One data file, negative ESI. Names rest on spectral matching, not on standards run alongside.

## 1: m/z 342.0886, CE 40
88.949 38
111.027 47 <C6H7S->
120.139 40
121.051 39
124.008 44 <C2H6NO3S->
124.834 43
131.087 38
134.048 999 <C5H4N5->
176.071 37
267.710 44
290.976 44
296.083 50 <C11H14N5O3S->
Interpretation: Best ion formula, uncertain: C12H16N5O5S-. Confidence 0.88. Observed at 4.3 min.

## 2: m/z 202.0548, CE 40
79.958 485
80.965 183 <HO3S->
94.066 139 <C6H8N->
106.981 173 <C2H3O3S->
202.055 999 <C8H12NO3S- (precursor)>
Interpretation: The ion is C8H12NO3S-. Confidence 0.96. Observed at 4.5 min.

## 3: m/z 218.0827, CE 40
70.030 43 <C3H4NO->
82.030 118 <C4H4NO->
91.055 88 <C7H7->
118.067 999 <C8H8N->
156.082 107 <C11H10N->
174.093 63 <C11H12NO->
218.083 73 <C12H12NO3- (precursor)>
Interpretation: C12H12NO3-; most likely C12H13NO3 as [M-H]-. No structure assigned. Confidence 0.99. Observed at 4.1 min.
Structure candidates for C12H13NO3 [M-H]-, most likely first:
3-phenyl-2-(prop-2-enoylamino)propanoic acid, C=CC(=O)NC(Cc1ccccc1)C(=O)O (17%)
something else (83%)

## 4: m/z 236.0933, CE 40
88.041 999 <C3H6NO2->
91.056 87 <C7H7- from *Cc1ccccc1>
147.046 122 <C9H7O2- from *C(Cc1ccccc1)C(=O)O>
158.893 41
164.073 42 <C9H10NO2- from *NC(Cc1ccccc1)C(=O)O>
192.104 33 <C11H14NO2->
236.093 677 <C12H14NO4- (precursor)>
Interpretation: N-lactoyl-phenylalanine, C12H15NO4, [M-H]-, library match (level 2). SMILES OC(C)C(=O)NC(Cc1ccccc1)C(=O)O. Observed at 4.1 min.

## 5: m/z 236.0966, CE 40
79.958 793
80.965 314 <HO3S->
124.008 90 <C2H6NO3S->
136.008 224 <C3H6NO3S->
165.011 45
206.086 38 <C8H16NO3S->
236.097 999 <C9H18NO4S- (precursor)>
Interpretation: C9H18NO4S-; most likely C9H19NO4S as [M-H]-. No structure assigned. Confidence 0.87. Observed at 4.5 min.

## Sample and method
Source: Homo sapiens
Mass spectrometer: Thermo Q Exactive HF-X Orbitrap
Sample: method: reversed phase C18, negative mode; material: monocytes (cultured cells); treatment: untreated control; chromatography: Reversed phase; ACQUITY UPLC BEH C18 (100 x 2.1mm,1.7um); sample source: Cultured cells
Dataset: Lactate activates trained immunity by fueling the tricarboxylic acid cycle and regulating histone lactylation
